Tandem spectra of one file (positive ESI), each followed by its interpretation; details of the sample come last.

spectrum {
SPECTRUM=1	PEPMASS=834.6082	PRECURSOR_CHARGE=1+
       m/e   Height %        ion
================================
   213.164          4
   245.153          4
   319.242          4  C24H31+
   337.252          6 C24H33O+
   355.263        100 C24H35O2+
   356.266         26
   373.273         79 C24H37O3+
   374.277         21
   391.284          5 C24H39O4+
   426.321         18 C24H44NO5+
   427.325          4
}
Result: The ion is C48H84NO10+. Observed at 257 s.

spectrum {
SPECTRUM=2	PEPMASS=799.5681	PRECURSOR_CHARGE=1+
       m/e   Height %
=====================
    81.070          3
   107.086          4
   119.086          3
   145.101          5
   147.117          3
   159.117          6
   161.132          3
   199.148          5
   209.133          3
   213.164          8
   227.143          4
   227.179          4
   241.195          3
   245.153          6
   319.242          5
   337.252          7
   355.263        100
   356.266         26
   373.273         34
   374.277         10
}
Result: Not annotated. Observed at 257 s.

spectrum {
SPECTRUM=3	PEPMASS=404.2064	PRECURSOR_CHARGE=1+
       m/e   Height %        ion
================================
    69.034         11   C4H5O+
    83.049          3
    93.070          5    C7H9+
   105.070        100    C8H9+
   106.073          9
   111.044          4
   121.065         45   C8H9O+
   122.068          4
   129.055          5  C6H9O3+
   147.065          6 C6H11O4+
}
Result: C22H30NO6+; most likely C22H26O6 as [M+NH4]+. No structure assigned. Observed at 266 s.
Chance of each structure for C22H26O6 [M+NH4]+: Cc1ccc(C2OC3COC(c4ccc(C)cc4)OC3C(C(O)CO)O2)cc1 (47%) | Cc1ccc(C2OCC(C(O)C(O)C3COC(c4ccc(C)cc4)O3)O2)cc1 (9%) | Cc1ccccc1C1OC2COC(c3ccccc3C)OC2C(C(O)CO)O1 (4%) | Cc1ccc(C2OCC(C3OC(c4ccc(C)cc4)OC3C(O)CO)O2)cc1 (3%) | none of these (37%)

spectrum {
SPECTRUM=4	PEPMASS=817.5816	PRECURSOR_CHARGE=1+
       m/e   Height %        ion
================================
    81.070          4
    95.085          4
   105.070          4
   107.085          5   C8H11+
   119.085          4
   133.101          4
   145.101          6  C11H13+
   147.117          5  C11H15+
   159.117          7  C12H15+
   161.132          3
   185.132          3
   199.148          6  C15H19+
   209.132          4  C16H17+
   213.164          9  C16H21+
   227.143          5 C16H19O+
   227.179          4  C17H23+
   241.195          4
   245.153          7 C16H21O2+
   247.169          3
   319.241          6  C24H31+
   337.252          7 C24H33O+
   355.263        100 C24H35O2+
   356.266         26
   373.273         35 C24H37O3+
   374.276          9
}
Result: The ion is C48H81O10+. Class: Steroids and steroid derivatives. Observed at 255 s.
Chance of each structure for C24H40O5 [2M+H]+: Muricholic acid, CC(CCC(=O)O)C1CCC2C3C(O)C(O)C4CC(O)CCC4(C)C3CCC12C (30%) | none of these (70%)

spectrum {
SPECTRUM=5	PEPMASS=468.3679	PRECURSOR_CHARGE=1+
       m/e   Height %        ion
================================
    81.070         26    C6H9+
    95.085         24   C7H11+
   109.101         40   C8H13+
   121.101         17   C9H13+
   143.086         17  C11H11+
   145.101         66  C11H13+
   157.101         17  C12H13+
   159.117         25  C12H15+
   169.101         38  C13H13+
   171.117         34  C13H15+
   173.133         18  C13H17+
   183.117         19  C14H15+
   185.133         16  C14H17+
   197.133         20  C15H17+
   225.164         19  C17H21+
   251.179         55  C19H23+
   253.195         21  C19H25+
   297.221         29
   315.231         20
   379.299         56 C27H39O+
   380.302         20
   397.310        100 C27H41O2+
   398.313         34
   399.326         18
   415.321         51 C27H43O3+
   416.324         16
   429.261         19
   433.331         44 C27H45O4+
}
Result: C27H50NO5+; most likely C27H46O5 as [M+NH4]+. No structure assigned. Class: Steroids and steroid derivatives. Observed at 245 s.

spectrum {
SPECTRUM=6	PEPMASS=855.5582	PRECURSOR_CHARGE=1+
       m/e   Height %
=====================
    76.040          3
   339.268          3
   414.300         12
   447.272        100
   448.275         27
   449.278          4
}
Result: Unknown. Observed at 239 s.

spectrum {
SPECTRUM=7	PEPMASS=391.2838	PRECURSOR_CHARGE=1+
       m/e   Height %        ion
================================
    57.070         11    C4H9+
    71.086         14   C5H11+
    81.070          9    C6H9+
    93.070          6    C7H9+
    95.086          9   C7H11+
   105.070          7    C8H9+
   107.086         10   C8H11+
   109.101          6   C8H13+
   119.086          8   C9H11+
   121.101          9   C9H13+
   131.086          5  C10H11+
   133.101          7  C10H13+
   145.101          8  C11H13+
   147.117          8  C11H15+
   149.023        100  C8H5O3+
   150.027         10
   159.117         10  C12H15+
   161.132         10  C12H17+
   167.034         10  C8H7O4+
   199.148          5  C15H19+
   207.138          6 C13H19O2+
   213.164         12  C16H21+
   231.174          7 C16H23O+
   245.154          5 C16H21O2+
   337.253          7 C24H33O+
   355.263         74 C24H35O2+
   356.266         23
   373.273         17 C24H37O3+
}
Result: The ion is C24H39O4+. Class: Steroids and steroid derivatives. Observed at 254 s.

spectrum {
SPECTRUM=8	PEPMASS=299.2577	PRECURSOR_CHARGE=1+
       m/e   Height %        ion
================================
    55.055         36    C4H7+
    57.070         25    C4H9+
    67.054         31    C5H7+
    69.070        100    C5H9+
    71.086         13   C5H11+
    81.070         72    C6H9+
    83.086         94   C6H11+
    93.070         25    C7H9+
    95.085         70   C7H11+
    97.065         16   C6H9O+
    97.101         97   C7H13+
   105.070         13    C8H9+
   107.086         26   C8H11+
   109.101         45   C8H13+
   111.117         40   C8H15+
   119.086         18   C9H11+
   121.101         35   C9H13+
   123.117         21   C9H15+
   133.101         27  C10H13+
   135.117         25  C10H15+
   147.117         21  C11H15+
   149.133         29  C11H17+
   161.132         21  C12H17+
   163.148         20  C12H19+
   175.148         19
   189.164         12
   245.226         31  C18H29+
   263.237         28 C18H31O+
}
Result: The ion is C18H35O3+. Observed at 268 s.

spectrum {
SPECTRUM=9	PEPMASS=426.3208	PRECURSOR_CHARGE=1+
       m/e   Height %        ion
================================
    81.070          7    C6H9+
    95.085          7   C7H11+
   105.070          6    C8H9+
   107.086         10   C8H11+
   109.101          6
   119.086          7   C9H11+
   121.101          7   C9H13+
   133.101         10  C10H13+
   145.101          9  C11H13+
   147.117         14  C11H15+
   159.117         14  C12H15+
   161.132         14  C12H17+
   173.133          5  C13H17+
   185.133          5  C14H17+
   199.148          6  C15H19+
   207.138          6
   211.148          6
   213.164         12  C16H21+
   231.174          7
   245.153          7
   247.169          9
   261.185          7
   319.242          6
   337.252          8 C24H33O+
   355.263        100 C24H35O2+
   356.266         30
   373.273         80 C24H37O3+
   374.277         24
}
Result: C24H40O5, seen as [M+NH4]+. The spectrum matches cholic acid, CC(CCC(=O)O)C1CCC2C3C(O)CC4CC(O)CCC4(C)C3CC(O)C12C (MSI level 2). Belongs to Lipids and lipid-like molecules > Steroids and steroid derivatives. Observed at 254 s.

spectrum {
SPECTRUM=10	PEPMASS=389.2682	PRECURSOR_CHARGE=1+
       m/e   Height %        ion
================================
    93.070         11    C7H9+
    95.085         21   C7H11+
   133.101         11  C10H13+
   143.086         11  C11H11+
   145.101         15  C11H13+
   157.101         15  C12H13+
   159.117         12  C12H15+
   183.117         12  C14H15+
   197.133         14  C15H17+
   199.148         13  C15H19+
   209.133         16  C16H17+
   211.148         11  C16H19+
   225.164         13  C17H21+
   227.143         18 C16H19O+
   235.148         22
   243.138         17 C16H19O2+
   245.153         23 C16H21O2+
   253.159         20
   271.169         29 C18H23O2+
   307.242         12  C23H31+
   317.226         32  C24H29+
   335.237         76 C24H31O+
   336.240         23
   353.247        100 C24H33O2+
   354.251         30
   371.258         41 C24H35O3+
   372.261         11
   389.268         15 C24H37O4+ (precursor)
}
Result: The ion is C24H37O4+. Class: Steroids and steroid derivatives. Observed at 242 s.

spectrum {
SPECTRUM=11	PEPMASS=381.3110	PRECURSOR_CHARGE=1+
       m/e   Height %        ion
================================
    69.070         13    C5H9+
    70.065          4   C4H8N+
    72.081         53  C4H10N+
    81.070          4    C6H9+
    83.086          6   C6H11+
    95.085          4
   119.086          3
   135.081          4  C9H11O+
   145.101          4
   149.096          4 C10H13O+
   151.075         15 C9H11O2+
   155.070          5 C8H11O3+
   159.091          4
   163.075         14 C10H11O2+
   165.091          3
   175.112          6 C12H15O+
   229.195          5
   247.205          7 C17H27O+
   257.190          5
   275.200         14
   292.227         29 C18H30NO2+
   293.230          5
   345.290          4
   346.274         45 C22H36NO2+
   347.277         12
   363.300        100 C22H39N2O2+
   364.304         27
   381.311         26 C22H41N2O3+ (precursor)
}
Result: The ion is C22H41N2O3+. Observed at 245 s.

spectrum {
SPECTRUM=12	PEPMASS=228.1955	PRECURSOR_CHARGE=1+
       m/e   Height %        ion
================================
    55.055         17    C4H7+
    67.054         32    C5H7+
    69.070         22    C5H9+
    71.049          7   C4H7O+
    81.070         47    C6H9+
    83.086         41   C6H11+
    86.096         28  C5H12N+
    93.070         15    C7H9+
    95.085        100   C7H11+
    96.089          7
    97.065          8   C6H9O+
    97.101         29   C7H13+
   105.070          8    C8H9+
   107.086          9   C8H11+
   109.101         65   C8H13+
   111.080         11  C7H11O+
   119.086         20   C9H11+
   133.101         24  C10H13+
   137.096         10
   147.117         13  C11H15+
   151.148         10  C11H19+
   156.138          7 C9H18NO+
   160.133          9 C8H18NO2+
   175.148         58  C13H19+
   176.152          9
   193.159         23 C13H21O+
   211.169          7 C13H23O2+
   228.196         10 C13H26NO2+ (precursor)
}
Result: The ion is C13H26NO2+. Class: Fatty Acyls. Observed at 243 s.

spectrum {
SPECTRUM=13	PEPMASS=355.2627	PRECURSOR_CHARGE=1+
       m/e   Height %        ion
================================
    81.070         11    C6H9+
    93.070          9    C7H9+
    95.085         11   C7H11+
   101.060          5  C5H9O2+
   105.070         11    C8H9+
   107.086         17   C8H11+
   109.101          7   C8H13+
   119.086         13   C9H11+
   121.101          7   C9H13+
   131.086          8  C10H11+
   133.101         11  C10H13+
   135.117          6  C10H15+
   145.101         14  C11H13+
   147.117         14  C11H15+
   157.101          6  C12H13+
   159.117         16  C12H15+
   161.132          9  C12H17+
   173.133          7  C13H17+
   185.133          7  C14H17+
   199.148         10  C15H19+
   211.148          6  C16H19+
   213.164         16  C16H21+
   227.143          6 C16H19O+
   227.179          7  C17H23+
   245.153          9 C16H21O2+
   247.169          6 C16H23O2+
   319.242          6  C24H31+
   355.263        100 C24H35O2+ (precursor)
}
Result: The ion is C24H35O2+. Class: Steroids and steroid derivatives. May be an in-source fragment. Observed at 259 s.

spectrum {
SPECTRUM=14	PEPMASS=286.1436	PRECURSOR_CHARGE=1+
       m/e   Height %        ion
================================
    69.070          3    C5H9+
    84.081          4 C5H10N+ tetrahydropyridinium (piperidine type)
    86.096          3 C5H12N+ from *N1CCCCC1
   112.076          7 C6H10NO+ from *C(=O)N1CCCCC1
   115.054          3    C9H7+
   135.044         19  C8H7O2+
   143.049          5  C10H7O+
   171.044          5 C11H7O2+
   173.060          4 C11H9O2+ from *C=CC=Cc1ccc2c(c1)OCO2
   201.055        100 C12H9O3+ from *C(=O)C=CC=Cc1ccc2c(c1)OCO2
   202.058         14
   286.143         69 C17H20NO3+ (precursor)
}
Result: Piperine, C17H19NO3, [M+H]+, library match (level 2). SMILES O=C(C=CC=Cc1ccc2c(c1)OCO2)N1CCCCC1 Isomers are not excluded. (Alkaloids and derivatives). Observed at 277 s.

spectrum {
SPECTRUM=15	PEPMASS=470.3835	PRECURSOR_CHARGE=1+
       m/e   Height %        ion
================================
    81.070         24    C6H9+
    93.070         12    C7H9+
    95.085         24   C7H11+
   105.070         10    C8H9+
   107.086         15   C8H11+
   109.101         31   C8H13+
   119.086         14   C9H11+
   121.101         13   C9H13+
   133.101         16  C10H13+
   135.117         12  C10H15+
   145.101         26  C11H13+
   147.117         11  C11H15+
   159.117         21  C12H15+
   161.132         12  C12H17+
   173.133         11  C13H17+
   199.148          9  C15H19+
   213.164         13  C16H21+
   227.179         11  C17H23+
   253.195         15  C19H25+
   255.211         13  C19H27+
   325.253          9
   363.304         12
   381.315        100 C27H41O+
   382.318         35
   399.326         85 C27H43O2+
   400.329         26
   417.336         45 C27H45O3+
   418.340         14
}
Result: C27H52NO5+; most likely C27H48O5 as [M+NH4]+. No structure assigned. Class: Steroids and steroid derivatives. Observed at 266 s.
Chance of each structure for C27H48O5 [M+NH4]+: 5beta-Bufol, CC(CCCC(C)(O)CO)C1CCC2C3C(O)CC4CC(O)CCC4(C)C3CC(O)C12C (14%) | 5b-Cholestane-3a,7a,12a,24,25-pentol, CC(CCC(O)C(C)(C)O)C1CCC2C3C(O)CC4CC(O)CCC4(C)C3CC(O)C12C (8%) | 5b-Cholestane-3a,7a,12a,23R,25-pentol, CC(CC(O)CC(C)(C)O)C1CCC2C3C(O)CC4CC(O)CCC4(C)C3CC(O)C12C (5%) | 5beta-cholestane-3alpha,7alpha,12alpha,24,26-pentol, CC(CO)C(O)CCC(C)C1CCC2C3C(O)CC4CC(O)CCC4(C)C3CC(O)C12C (4%) | none of these (69%)

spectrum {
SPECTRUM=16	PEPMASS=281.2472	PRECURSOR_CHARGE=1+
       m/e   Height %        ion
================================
    55.055         41    C4H7+
    57.070         29    C4H9+
    67.054         33    C5H7+
    69.070        100    C5H9+
    71.086         18   C5H11+
    81.070         64    C6H9+
    83.086         91   C6H11+
    93.070         22    C7H9+
    95.085         61   C7H11+
    97.101         93   C7H13+
   107.086         27   C8H11+
   109.101         36   C8H13+
   111.117         43   C8H15+
   119.049         16
   119.086         24   C9H11+
   121.101         35   C9H13+
   123.117         25   C9H15+
   133.101         30  C10H13+
   135.117         26  C10H15+
   147.117         27  C11H15+
   149.132         24  C11H17+
   151.112         15 C10H15O+
   161.132         22
   163.148         20  C12H19+
   175.148         19
   245.226         37  C18H29+
   263.237         30 C18H31O+
   281.247         21 C18H33O2+ (precursor)
}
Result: The ion is C18H33O2+. Class: Fatty Acyls. Observed at 267 s.

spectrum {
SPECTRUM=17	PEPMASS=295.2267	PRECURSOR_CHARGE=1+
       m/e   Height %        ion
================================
    55.055         17    C4H7+
    67.055         75    C5H7+
    69.070         51    C5H9+
    71.086         20   C5H11+
    79.054         31    C6H7+
    81.070        100    C6H9+
    83.086         31   C6H11+
    91.054         21    C7H7+
    93.070         54    C7H9+
    95.085         78   C7H11+
    97.065         22   C6H9O+
    97.101         19   C7H13+
    99.080         24  C6H11O+
   105.070         23    C8H9+
   107.086         43   C8H11+
   109.101         60   C8H13+
   119.086         27   C9H11+
   121.101         66   C9H13+
   123.117         20   C9H15+
   125.096         28  C8H13O+
   133.101         36  C10H13+
   135.117         46  C10H15+
   147.117         32  C11H15+
   149.132         22  C11H17+
   151.112         27 C10H15O+
   161.133         18  C12H17+
   277.216         70 C18H29O2+
   295.227         53 C18H31O3+ (precursor)
}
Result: The ion is C18H31O3+. Observed at 267 s.

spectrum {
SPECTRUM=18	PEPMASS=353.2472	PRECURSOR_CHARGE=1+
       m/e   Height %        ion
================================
    83.086         12   C6H11+
    95.085         14   C7H11+
   143.086         25  C11H11+
   145.101         15  C11H13+
   157.101         14  C12H13+
   169.101          9  C13H13+
   183.117         12  C14H15+
   185.133          9  C14H17+
   197.133          8  C15H17+
   199.148          9  C15H19+
   209.133         16  C16H17+
   225.164         20  C17H21+
   227.143         14 C16H19O+
   235.148         61  C18H19+
   236.151         14
   245.153         27 C16H21O2+
   253.158         55 C18H21O+
   254.162         11
   271.169         75 C18H23O2+
   272.172         15
   285.185         16 C19H25O2+
   297.185         27 C20H25O2+
   311.200          8 C21H27O2+
   317.226         33  C24H29+
   318.229         10
   335.237         48 C24H31O+
   336.240         13
   353.247        100 C24H33O2+ (precursor)
}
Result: The ion is C24H33O2+. Class: Steroids and steroid derivatives. Observed at 241 s.

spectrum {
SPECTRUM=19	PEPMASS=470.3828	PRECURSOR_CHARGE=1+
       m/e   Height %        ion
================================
    67.054         12    C5H7+
    81.070         28    C6H9+
    93.070         15    C7H9+
    95.085         28   C7H11+
   107.086         22   C8H11+
   109.101         31   C8H13+
   119.086         16   C9H11+
   121.101         21   C9H13+
   133.101         16  C10H13+
   135.117         19  C10H15+
   145.101         31  C11H13+
   147.117         23  C11H15+
   159.117         30  C12H15+
   161.132         23  C12H17+
   171.117         13  C13H15+
   173.132         15  C13H17+
   199.148         11  C15H19+
   213.163         13  C16H21+
   227.179         11  C17H23+
   255.210         11  C19H27+
   381.315         36 C27H41O+
   382.317         14
   399.325        100 C27H43O2+
   400.329         38
   417.336         71 C27H45O3+
   418.339         22
   429.261         53
   430.265         17
}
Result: C27H52NO5+; most likely C27H48O5 as [M+NH4]+. No structure assigned. Class: Steroids and steroid derivatives. Observed at 243 s.
Chance of each structure for C27H48O5 [M+NH4]+: 5beta-Bufol, CC(CCCC(C)(O)CO)C1CCC2C3C(O)CC4CC(O)CCC4(C)C3CC(O)C12C (7%) | 5b-Cholestane-3a,7a,12a,23R,25-pentol, CC(CC(O)CC(C)(C)O)C1CCC2C3C(O)CC4CC(O)CCC4(C)C3CC(O)C12C (5%) | Latimerol, CC(CCCC(CO)CO)C1CCC2C3C(O)CC4CC(O)CCC4(C)C3CC(O)C12C (4%) | 5b-Cholestane-3a,7a,12a,24,25-pentol, CC(CCC(O)C(C)(C)O)C1CCC2C3C(O)CC4CC(O)CCC4(C)C3CC(O)C12C (3%) | none of these (81%)

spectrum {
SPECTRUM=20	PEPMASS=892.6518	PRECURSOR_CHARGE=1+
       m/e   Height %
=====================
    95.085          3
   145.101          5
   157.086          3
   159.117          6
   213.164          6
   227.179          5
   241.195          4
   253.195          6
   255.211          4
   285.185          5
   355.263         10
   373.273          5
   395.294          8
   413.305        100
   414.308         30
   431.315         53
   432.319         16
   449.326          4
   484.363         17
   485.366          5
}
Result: No confident match or formula. Observed at 260 s.

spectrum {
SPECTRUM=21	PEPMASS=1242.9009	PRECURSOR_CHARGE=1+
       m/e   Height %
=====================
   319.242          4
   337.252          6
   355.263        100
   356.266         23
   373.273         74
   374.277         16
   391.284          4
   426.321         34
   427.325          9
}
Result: Not annotated. Observed at 258 s.

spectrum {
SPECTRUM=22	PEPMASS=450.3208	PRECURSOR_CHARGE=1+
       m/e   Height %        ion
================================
    76.039         53 C2H6NO2+
    81.070         13    C6H9+
    85.065         12   C5H9O+
    95.085         11   C7H11+
   107.086         12   C8H11+
   121.101         12   C9H13+
   133.101         11  C10H13+
   135.117         15  C10H15+
   147.117         14  C11H15+
   149.132         14  C11H17+
   158.081         27 C7H12NO3+
   159.117         11  C12H15+
   161.132         19  C12H17+
   175.148         20  C13H19+
   177.127         10 C12H17O+
   183.117         10
   189.164         12  C14H21+
   197.133         16  C15H17+
   199.148         10  C15H19+
   201.164         26  C15H21+
   215.179         17  C16H23+
   223.148         14
   301.179         11
   321.257         24  C24H33+
   339.268         32 C24H35O+
   340.271         10
   414.300        100 C26H40NO3+
   415.303         32
}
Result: C26H43NO5, [M+H]+: Glycoursodeoxycholic acid or an isomer (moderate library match). CC(CCC(=O)NCC(=O)O)C1CCC2C3C(O)CC4CC(O)CCC4(C)C3CCC12C Could also be glycodeoxycholic acid (CC(CCC(=O)NCC(=O)O)C1CCC2C3CCC4CC(O)CCC4(C)C3CC(O)C12C). Belongs to Lipids and lipid-like molecules / Steroids and steroid derivatives. Observed at 262 s.

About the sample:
Sample origin: Homo sapiens
Acquired on: Q Exactive
Sample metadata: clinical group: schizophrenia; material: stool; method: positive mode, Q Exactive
Title: Schizophrenia and aging study
